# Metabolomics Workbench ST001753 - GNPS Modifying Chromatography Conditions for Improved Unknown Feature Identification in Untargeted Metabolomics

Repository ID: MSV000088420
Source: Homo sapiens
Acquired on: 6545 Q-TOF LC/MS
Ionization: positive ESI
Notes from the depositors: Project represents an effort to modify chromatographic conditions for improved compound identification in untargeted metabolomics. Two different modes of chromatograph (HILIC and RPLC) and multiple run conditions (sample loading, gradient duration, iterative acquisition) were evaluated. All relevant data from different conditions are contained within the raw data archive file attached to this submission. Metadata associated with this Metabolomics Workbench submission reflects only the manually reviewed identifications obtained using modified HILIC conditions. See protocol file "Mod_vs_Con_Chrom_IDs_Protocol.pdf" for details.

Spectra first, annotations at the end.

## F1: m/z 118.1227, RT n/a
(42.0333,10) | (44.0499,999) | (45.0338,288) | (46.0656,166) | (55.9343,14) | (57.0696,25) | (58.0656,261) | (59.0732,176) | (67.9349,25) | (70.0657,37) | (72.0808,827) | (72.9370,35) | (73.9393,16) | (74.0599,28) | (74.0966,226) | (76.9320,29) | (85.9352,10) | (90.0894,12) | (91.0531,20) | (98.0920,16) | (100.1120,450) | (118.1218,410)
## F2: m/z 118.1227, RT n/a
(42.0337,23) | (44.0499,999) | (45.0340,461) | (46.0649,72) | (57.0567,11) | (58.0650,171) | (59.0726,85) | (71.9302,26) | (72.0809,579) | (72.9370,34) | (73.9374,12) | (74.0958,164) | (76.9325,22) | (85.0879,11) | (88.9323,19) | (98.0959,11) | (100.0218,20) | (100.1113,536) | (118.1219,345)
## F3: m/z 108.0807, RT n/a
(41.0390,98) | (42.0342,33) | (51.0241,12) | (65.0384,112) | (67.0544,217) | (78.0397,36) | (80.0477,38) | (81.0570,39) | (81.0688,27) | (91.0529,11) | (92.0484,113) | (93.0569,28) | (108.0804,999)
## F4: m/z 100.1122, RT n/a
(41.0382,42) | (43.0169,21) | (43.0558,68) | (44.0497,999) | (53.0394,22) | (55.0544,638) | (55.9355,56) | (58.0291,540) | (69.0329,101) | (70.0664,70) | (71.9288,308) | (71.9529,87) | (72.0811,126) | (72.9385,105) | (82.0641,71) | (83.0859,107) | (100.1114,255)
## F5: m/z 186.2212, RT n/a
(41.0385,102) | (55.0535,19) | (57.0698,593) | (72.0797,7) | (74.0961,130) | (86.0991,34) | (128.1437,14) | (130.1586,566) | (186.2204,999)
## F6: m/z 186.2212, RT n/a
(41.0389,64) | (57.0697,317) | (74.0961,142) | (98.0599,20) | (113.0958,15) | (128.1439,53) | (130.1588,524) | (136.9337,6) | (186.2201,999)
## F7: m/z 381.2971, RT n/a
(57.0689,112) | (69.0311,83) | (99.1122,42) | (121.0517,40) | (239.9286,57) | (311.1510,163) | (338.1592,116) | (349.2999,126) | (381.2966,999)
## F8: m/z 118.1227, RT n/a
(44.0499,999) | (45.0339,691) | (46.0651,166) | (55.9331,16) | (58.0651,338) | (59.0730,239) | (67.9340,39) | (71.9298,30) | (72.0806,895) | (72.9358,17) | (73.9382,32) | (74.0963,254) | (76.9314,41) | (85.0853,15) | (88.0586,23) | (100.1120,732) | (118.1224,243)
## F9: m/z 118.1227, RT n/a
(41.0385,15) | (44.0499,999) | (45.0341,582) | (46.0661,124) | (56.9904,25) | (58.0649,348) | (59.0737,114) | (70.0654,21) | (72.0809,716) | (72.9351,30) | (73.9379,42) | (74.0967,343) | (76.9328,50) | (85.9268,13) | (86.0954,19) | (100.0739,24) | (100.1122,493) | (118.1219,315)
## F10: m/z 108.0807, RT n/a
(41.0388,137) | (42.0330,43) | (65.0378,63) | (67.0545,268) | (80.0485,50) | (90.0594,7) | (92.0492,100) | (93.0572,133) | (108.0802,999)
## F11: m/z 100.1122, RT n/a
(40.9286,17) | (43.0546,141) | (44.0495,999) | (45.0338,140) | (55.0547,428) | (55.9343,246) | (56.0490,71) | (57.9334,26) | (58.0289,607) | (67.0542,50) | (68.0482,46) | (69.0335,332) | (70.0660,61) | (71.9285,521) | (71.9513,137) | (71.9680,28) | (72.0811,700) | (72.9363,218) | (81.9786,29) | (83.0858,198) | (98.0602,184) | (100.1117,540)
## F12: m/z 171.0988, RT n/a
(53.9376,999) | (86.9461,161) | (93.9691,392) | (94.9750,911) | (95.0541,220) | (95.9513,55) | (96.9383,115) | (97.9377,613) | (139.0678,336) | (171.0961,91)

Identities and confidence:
F1 (118.1227): [M+H]+ of N,N-Diethylethanolamine (C6H15NO); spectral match. CCN(CC)CCO.
Peak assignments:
- 44.0499 C2H6N+ loss of C4H10O
- 45.0338 C2H5O+ loss of C4H11N
- 46.0656 C2H8N+ loss of C4H8O
- 58.0656 C3H8N+ loss of C3H8O
- 70.0657 C4H8N+ loss of C2H8O
- 72.0808 C4H10N+ loss of C2H6O
- 74.0966 C4H12N+ loss of C2H4O
- 100.1120 C6H14N+ loss of H2O
- 118.1218 C6H16NO+ (precursor)
F2 (118.1227): N,N-Diethylethanolamine, C6H15NO, [M+H]+, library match (level 2). SMILES CCN(CC)CCO.
Peak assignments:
- 44.0499 C2H6N+ loss of C4H10O
- 45.0340 C2H5O+ loss of C4H11N
- 46.0649 C2H8N+ loss of C4H8O
- 58.0650 C3H8N+ loss of C3H8O
- 72.0809 C4H10N+ loss of C2H6O
- 74.0958 C4H12N+ loss of C2H4O
- 100.1113 C6H14N+ loss of H2O
- 118.1219 C6H16NO+ (precursor)
F3 (108.0807): Ion formula C7H10N+; adduct and structure open. Likely class: Pyridines and derivatives.
Peak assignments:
- 41.0390 C3H5+ loss of C4H5N
- 42.0342 C2H4N+ loss of C5H6
- 65.0384 C5H5+ loss of C2H5N
- 67.0544 C5H7+ loss of C2H3N
- 81.0688 C6H9+ loss of HCN
- 92.0484 C6H6N+ loss of CH4
- 93.0569 C6H7N+•
- 108.0804 C7H10N+ (precursor)
F4 (100.1122): Likely formula C6H13N ([M+H]+, ion C6H14N+).
Candidates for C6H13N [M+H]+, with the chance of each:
- CC1CCCCN1 0.13
- Cyclohexylamine, NC1CCCCC1 0.06
- 2,5-dimethylpyrrolidine, CC1CCC(C)N1 0.03
- not listed 0.78
Peak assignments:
- 41.0382 C3H5+ loss of C3H9N
- 44.0497 C2H6N+ loss of C4H8
- 55.0544 C4H7+ loss of C2H7N
- 72.0811 C4H10N+ loss of C2H4
- 83.0859 C6H11+ loss of NH3
- 100.1114 C6H14N+ (precursor)
F5 (186.2212): Tributylamine, C12H27N, [M+H]+, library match (level 2). SMILES CCCCN(CCCC)CCCC.
Peak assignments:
- 57.0698 C4H9+ (*CCCC)
- 72.0797 C4H10N+
- 74.0961 C4H12N+
- 128.1437 C8H18N+ (*N(CCCC)CCCC)
- 130.1586 C8H20N+ (*N(CCCC)CCCC)
- 186.2204 C12H28N+ (precursor)
F6 (186.2212): Ion formula C12H28N+; adduct and structure open.
Peak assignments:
- 41.0389 C3H5+
- 57.0697 C4H9+
- 74.0961 C4H12N+
- 128.1439 C8H18N+ loss of C4H10
- 130.1588 C8H20N+ loss of C4H8
- 186.2201 C12H28N+ (precursor)
F7 (381.2971): No annotation.
F8 (118.1227): Putatively N,N-Diethylethanolamine (C6H15NO, [M+H]+): CCN(CC)CCO.
Peak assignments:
- 44.0499 C2H6N+ loss of C4H10O
- 45.0339 C2H5O+ loss of C4H11N
- 46.0651 C2H8N+ loss of C4H8O
- 58.0651 C3H8N+ loss of C3H8O
- 72.0806 C4H10N+ loss of C2H6O
- 74.0963 C4H12N+ loss of C2H4O
- 100.1120 C6H14N+ loss of H2O
- 118.1224 C6H16NO+ (precursor)
F9 (118.1227): C6H15NO, seen as [M+H]+. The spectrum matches N,N-Diethylethanolamine, C(C)N(CC)CCO (MSI level 2).
Peak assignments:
- 44.0499 C2H6N+ loss of C4H10O
- 45.0341 C2H5O+ loss of C4H11N
- 58.0649 C3H8N+ loss of C3H8O
- 70.0654 C4H8N+ loss of C2H8O
- 72.0809 C4H10N+ loss of C2H6O
- 74.0967 C4H12N+ loss of C2H4O
- 100.1122 C6H14N+ loss of H2O
- 118.1219 C6H16NO+ (precursor)
F10 (108.0807): Putatively 2,6-Dimethylpyridine (C7H9N, [M+H]+): Cc1cccc(C)n1.
Peak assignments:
- 41.0388 C3H5+ loss of C4H5N
- 42.0330 C2H4N+ loss of C5H6
- 65.0378 C5H5+ loss of C2H5N
- 67.0545 C5H7+ loss of C2H3N
- 80.0485 C5H6N+ loss of C2H4
- 92.0492 C6H6N+ loss of CH4
- 93.0572 C6H7N+•
- 108.0802 C7H10N+ (precursor)
F11 (100.1122): Likely formula C6H13N ([M+H]+, ion C6H14N+).
Candidates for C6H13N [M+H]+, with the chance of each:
- CC1CCCCN1 0.13
- Cyclohexylamine, NC1CCCCC1 0.06
- 2,5-dimethylpyrrolidine, CC1CCC(C)N1 0.03
- not listed 0.78
Peak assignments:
- 43.0546 C3H7+ loss of C3H7N
- 44.0495 C2H6N+ loss of C4H8
- 55.0547 C4H7+ loss of C2H7N
- 56.0490 C3H6N+ loss of C3H8
- 72.0811 C4H10N+ loss of C2H4
- 83.0858 C6H11+ loss of NH3
- 100.1117 C6H14N+ (precursor)
F12 (171.0988): No confident match or formula.
